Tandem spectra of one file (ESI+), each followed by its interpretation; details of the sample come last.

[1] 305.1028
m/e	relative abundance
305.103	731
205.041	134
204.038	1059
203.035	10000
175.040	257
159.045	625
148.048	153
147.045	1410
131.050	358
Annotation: Neutral formula C16H16O6 ([M+H]+); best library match Oxypeucedanin, SMILES CC(C)(O)C(O)COc1c2ccoc2cc2oc(=O)ccc12. Compound class: Phenylpropanoids and polyketides > Coumarins and derivatives. RT = 4.5 min.
Peaks:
305.103 precursor
203.035 C11H7O4+
175.040 C10H7O3+
159.045 C10H7O2+
147.045 C9H7O2+
131.050 C9H7O+

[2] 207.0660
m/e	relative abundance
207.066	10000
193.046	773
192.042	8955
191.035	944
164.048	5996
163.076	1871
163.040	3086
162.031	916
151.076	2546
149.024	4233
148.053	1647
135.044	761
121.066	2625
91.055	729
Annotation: C11H10O4, seen as [M+H]+. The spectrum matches Citropten, COc1cc(OC)c2ccc(=O)oc2c1 (MSI level 2). RT = 5.0 min.
Peaks:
207.066 precursor
192.042 C10H8O4+•
191.035 C10H7O4+ (loss of CH4)
164.048 C9H8O3+•
163.076 C10H11O2+ (loss of CO2)
163.040 C9H7O3+ (loss of C2H4O)
162.031 C9H6O3+•
151.076 C9H11O2+ (loss of C2O2)
149.024 C8H5O3+ (loss of C3H6O)
148.053 C9H8O2+•
135.044 C8H7O2+ (loss of C3H4O2)
121.066 C8H9O+ (loss of C3H2O3)

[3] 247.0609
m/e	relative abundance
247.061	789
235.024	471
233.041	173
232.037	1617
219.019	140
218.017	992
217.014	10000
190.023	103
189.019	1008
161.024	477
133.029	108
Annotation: [M+H]+ of Isopimpinellin (C13H10O5); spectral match. COc1c2ccoc2c(OC)c2oc(=O)ccc12. RT = 5.2 min.
Peaks:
247.061 precursor
232.037 C12H8O5+•
161.024 C9H5O3+ (loss of C4H6O2)
133.029 C8H5O2+

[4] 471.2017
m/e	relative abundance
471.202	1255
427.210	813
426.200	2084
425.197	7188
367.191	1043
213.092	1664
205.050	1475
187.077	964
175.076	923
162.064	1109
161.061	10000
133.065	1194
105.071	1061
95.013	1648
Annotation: C26H30O8, [M+H]+: Limonin or an isomer (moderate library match). CC1(C)OC2CC(=O)OCC23C1CC(=O)C1(C)C3CCC2(C)C(c3ccoc3)OC(=O)C3OC321. RT = 5.5 min.
Peaks:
471.202 precursor
425.197 C25H29O6+ (loss of CH2O2)
367.191 C23H27O4+
213.092 C14H13O2+
205.050 C11H9O4+
187.077 C12H11O2+
175.076 C11H11O2+
161.061 C10H9O2+
133.065 C9H9O+
105.071 C8H9+
95.013 C5H3O2+

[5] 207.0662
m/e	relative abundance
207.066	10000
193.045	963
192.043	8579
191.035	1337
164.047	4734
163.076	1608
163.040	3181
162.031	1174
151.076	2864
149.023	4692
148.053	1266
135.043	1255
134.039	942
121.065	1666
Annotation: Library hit: Citropten; C11H10O4; [M+H]+; COc1cc(OC)c2ccc(=O)oc2c1. RT = 5.6 min.
Peaks:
207.066 precursor
192.043 C10H8O4+•
191.035 C10H7O4+ (loss of CH4)
164.047 C9H8O3+•
163.076 C10H11O2+ (loss of CO2)
163.040 C9H7O3+ (loss of C2H4O)
162.031 C9H6O3+•
151.076 C9H11O2+ (loss of C2O2)
148.053 C9H8O2+•
121.065 C8H9O+ (loss of C3H2O3)

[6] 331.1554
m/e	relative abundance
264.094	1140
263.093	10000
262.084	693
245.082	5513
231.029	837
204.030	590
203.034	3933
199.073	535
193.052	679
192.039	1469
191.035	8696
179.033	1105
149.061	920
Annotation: Composition C19H23O5+; not identified further. Class: Coumarins and derivatives. RT = 5.7 min.
Peaks:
263.093 C14H15O5+ (loss of C5H8)
245.082 C14H13O4+ (loss of C5H10O)
231.029 C12H7O5+
203.034 C11H7O4+
193.052 C10H9O4+
191.035 C10H7O4+
149.061 C9H9O2+

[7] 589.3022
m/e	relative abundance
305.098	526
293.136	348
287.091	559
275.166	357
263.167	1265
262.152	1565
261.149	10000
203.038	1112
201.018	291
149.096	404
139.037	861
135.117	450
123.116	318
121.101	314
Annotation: No confident match or formula. RT = 5.9 min

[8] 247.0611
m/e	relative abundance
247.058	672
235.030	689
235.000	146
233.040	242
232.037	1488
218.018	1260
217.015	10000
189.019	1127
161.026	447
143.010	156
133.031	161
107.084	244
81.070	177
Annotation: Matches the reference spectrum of Isopimpinellin. Formula C13H10O5, ion [M+H]+, structure COc1c2ccoc2c(OC)c2oc(=O)ccc12. Class: Coumarins and derivatives. RT = 5.9 min.
Peaks:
232.037 C12H8O5+•

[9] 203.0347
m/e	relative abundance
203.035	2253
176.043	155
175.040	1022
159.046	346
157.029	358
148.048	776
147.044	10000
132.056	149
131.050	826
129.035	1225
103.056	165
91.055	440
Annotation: Composition C11H7O4+; not identified further. RT = 6.3 min.
Peaks:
203.035 precursor
175.040 C10H7O3+ (loss of CO)
147.044 C9H7O2+ (loss of C2O2)
131.050 C9H7O+ (loss of C2O3)
129.035 C9H5O+ (loss of C2H2O3)

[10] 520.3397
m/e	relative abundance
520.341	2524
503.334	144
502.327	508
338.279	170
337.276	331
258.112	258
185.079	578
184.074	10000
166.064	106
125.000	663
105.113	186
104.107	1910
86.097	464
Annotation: Fragments are those of a lysophosphatidylcholine. Mass fits LPC 18:2, C26H50NO7P, as [M+H]+. RT = 6.8 min.
Peaks:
520.341 precursor
184.074 C5H15NO4P+
125.000 C2H6O4P+
104.107 C5H14NO+
86.097 C5H12N+

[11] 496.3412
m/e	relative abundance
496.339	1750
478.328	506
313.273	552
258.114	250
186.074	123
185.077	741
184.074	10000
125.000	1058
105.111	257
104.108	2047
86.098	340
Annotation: lysophosphatidylcholine; LPC 16:0; C24H50NO7P; [M+H]+. RT = 7.0 min.
Peaks:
496.339 precursor
184.074 C5H15NO4P+
125.000 C2H6O4P+
104.108 C5H14NO+

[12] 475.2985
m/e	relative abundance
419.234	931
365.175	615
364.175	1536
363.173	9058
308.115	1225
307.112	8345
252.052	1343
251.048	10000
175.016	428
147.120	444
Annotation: C28H44O4P+; most likely C28H43O4P as [M+H]+. No structure assigned. Class: Organic phosphoric acids and derivatives. RT = 8.3 min.
Candidates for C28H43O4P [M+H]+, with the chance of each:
bis(2,4-ditert-butylphenyl) hydrogen phosphate, CC(C)(C)c1ccc(OP(=O)(O)Oc2ccc(C(C)(C)C)cc2C(C)(C)C)c(C(C)(C)C)c1, p=0.30
bis(2,6-ditert-butylphenyl) hydrogen phosphate, CC(C)(C)c1cccc(C(C)(C)C)c1OP(=O)(O)Oc1c(C(C)(C)C)cccc1C(C)(C)C, p=0.07
CC(C)(C)CC(C)(C)c1ccc(OP(=O)(O)Oc2ccc(C(C)(C)CC(C)(C)C)cc2)cc1, p=0.04
bis(3,5-ditert-butylphenyl) hydrogen phosphate, CC(C)(C)c1cc(OP(=O)(O)Oc2cc(C(C)(C)C)cc(C(C)(C)C)c2)cc(C(C)(C)C)c1, p=0.03
none of these, p=0.56
Peaks:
363.173 C20H28O4P+
307.112 C16H20O4P+
251.048 C12H12O4P+
175.016 C6H8O4P+

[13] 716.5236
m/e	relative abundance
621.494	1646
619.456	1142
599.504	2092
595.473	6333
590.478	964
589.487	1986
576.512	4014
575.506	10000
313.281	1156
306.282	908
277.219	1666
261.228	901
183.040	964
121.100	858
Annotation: Fragments are those of a phosphatidylethanolamine. Mass fits PE 34:2, C39H74NO8P, as [M+H]+. RT = 9.6 min.
Peaks:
621.494 C37H68NO4P+•
619.456 C37H64O5P+ (loss of C2H11NO3)
595.473 C32H68O7P+
589.487 C37H65O5+
575.506 C37H67O4+
306.282 C20H36NO+
277.219 C18H29O2+

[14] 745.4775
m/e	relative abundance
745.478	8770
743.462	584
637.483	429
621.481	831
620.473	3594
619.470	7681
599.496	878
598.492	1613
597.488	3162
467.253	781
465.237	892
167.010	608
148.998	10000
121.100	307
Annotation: C41H71NaO8P+; most likely C41H71O8P as [M+Na]+. No structure assigned. RT = 10.1 min.
Candidates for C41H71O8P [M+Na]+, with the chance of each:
CCC=CCC=CCC=CCCCCCCCC(=O)OC(COC(=O)CCCCCCCC=CCC=CCCCCC)COP(=O)(O)OCC, p=0.30
none of these, p=0.70
Peaks:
745.478 precursor
467.253 C23H41NaO6P+
148.998 C2H7NaO4P+

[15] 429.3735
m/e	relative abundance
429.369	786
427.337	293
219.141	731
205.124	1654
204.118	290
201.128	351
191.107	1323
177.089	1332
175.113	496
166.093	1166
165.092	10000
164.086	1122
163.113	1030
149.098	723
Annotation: Composition C29H49O2+; not identified further. Class: Prenol lipids. RT = 10.4 min.
Candidates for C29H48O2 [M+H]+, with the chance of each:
Cc1c(C)c2c(c(C)c1O)CCC(C)(C=CCC(C)CCCC(C)CCCC(C)C)O2, p=0.26
none of these, p=0.74
Peaks:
205.124 C13H17O2+
191.107 C12H15O2+
175.113 C12H15O+
165.092 C10H13O2+
163.113 C11H15O+

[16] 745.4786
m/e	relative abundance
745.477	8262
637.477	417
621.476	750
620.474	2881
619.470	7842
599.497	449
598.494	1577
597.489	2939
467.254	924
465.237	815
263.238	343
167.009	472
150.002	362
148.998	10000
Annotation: C41H71NaO8P+; most likely C41H71O8P as [M+Na]+. No structure assigned. Class: Glycerophospholipids. RT = 10.6 min.
Candidates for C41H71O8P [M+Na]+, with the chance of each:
CCC=CCC=CCC=CCCCCCCCC(=O)OC(COC(=O)CCCCCCCC=CCC=CCCCCC)COP(=O)(O)OCC, p=0.30
none of these, p=0.70
Peaks:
745.477 precursor
637.477 C39H67NaO3P+
467.254 C23H41NaO6P+
167.009 C2H9NaO5P+
148.998 C2H7NaO4P+

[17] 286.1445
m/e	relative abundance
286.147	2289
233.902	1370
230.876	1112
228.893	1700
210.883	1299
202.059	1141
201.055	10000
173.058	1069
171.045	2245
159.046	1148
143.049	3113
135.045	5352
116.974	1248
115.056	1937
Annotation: Composition C17H20NO3+; not identified further. Class: Benzodioxoles. RT = 11.1 min.
Peaks:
286.147 precursor
201.055 C12H9O3+ (loss of C5H11N)
171.045 C11H7O2+
159.046 C10H7O2+
143.049 C10H7O+
135.045 C8H7O2+
115.056 C9H7+

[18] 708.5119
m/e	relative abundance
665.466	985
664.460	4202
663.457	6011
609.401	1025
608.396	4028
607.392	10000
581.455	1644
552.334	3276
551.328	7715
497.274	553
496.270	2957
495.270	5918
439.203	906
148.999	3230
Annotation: Unknown. RT = 11.8 min

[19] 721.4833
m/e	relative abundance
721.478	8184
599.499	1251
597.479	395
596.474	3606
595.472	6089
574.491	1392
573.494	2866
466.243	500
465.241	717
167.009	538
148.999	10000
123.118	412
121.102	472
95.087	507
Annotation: C39H71NaO8P+; most likely C39H71O8P as [M+Na]+. No structure assigned. Class: Glycerophospholipids. RT = 12.5 min.
Candidates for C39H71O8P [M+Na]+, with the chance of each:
CCC=CCC=CCC=CCCCCCCCC(=O)OC(COC(=O)CCCCCCCCCCCCCCC)COP(=O)(O)OCC, p=0.30
CCC=CCC=CCC=CCCCCCCCC(=O)OCC(COP(=O)(O)OCC)OC(=O)CCCCCCCCCCCCCCC (in silico), p=0.06
CCCCC=CCCCCCCCC(=O)OCC(COP(=O)(O)OCC)OC(=O)CCCCCCCCCC=CCC=CCCCCC, p=0.05
none of these, p=0.59
Peaks:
721.478 precursor
573.494 C37H65O4+
465.241 C23H39NaO6P+
167.009 C2H9NaO5P+
148.999 C2H7NaO4P+
123.118 C9H15+
121.102 C9H13+

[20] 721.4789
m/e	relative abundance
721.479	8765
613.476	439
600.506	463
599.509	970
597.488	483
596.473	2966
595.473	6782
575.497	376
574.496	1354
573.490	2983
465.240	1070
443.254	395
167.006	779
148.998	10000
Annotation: C39H71NaO8P+; most likely C39H71O8P as [M+Na]+. No structure assigned. Class: Glycerophospholipids. RT = 13.1 min.
Candidates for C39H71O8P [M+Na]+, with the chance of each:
CCC=CCC=CCC=CCCCCCCCC(=O)OC(COC(=O)CCCCCCCCCCCCCCC)COP(=O)(O)OCC, p=0.30
CCC=CCC=CCC=CCCCCCCCC(=O)OCC(COP(=O)(O)OCC)OC(=O)CCCCCCCCCCCCCCC (in silico), p=0.06
CCCCC=CCCCCCCCC(=O)OCC(COP(=O)(O)OCC)OC(=O)CCCCCCCCCC=CCC=CCCCCC, p=0.05
none of these, p=0.59
Peaks:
721.479 precursor
613.476 C37H67NaO3P+
597.488 C37H66NaO4+
465.240 C23H39NaO6P+
148.998 C2H7NaO4P+

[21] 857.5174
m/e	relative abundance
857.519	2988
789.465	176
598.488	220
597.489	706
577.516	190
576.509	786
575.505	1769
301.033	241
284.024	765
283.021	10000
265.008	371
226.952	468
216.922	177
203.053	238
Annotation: C43H79NaO13P+; most likely C43H79O13P as [M+Na]+. No structure assigned. Class: Glycerophospholipids. RT = 13.1 min

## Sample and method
Source given for the study: food metagenome
Instrument: maXis
This injection: food category: food_source_plant; method: C18 reverse phase UHPLC, ESI positive, Bruker maXis impact HD; material: Lime_raw; extract: ethanol-water (19:1); setting: solid material, frozen
Dataset: GFOP - Food - Beverage - Data set 1
Tags: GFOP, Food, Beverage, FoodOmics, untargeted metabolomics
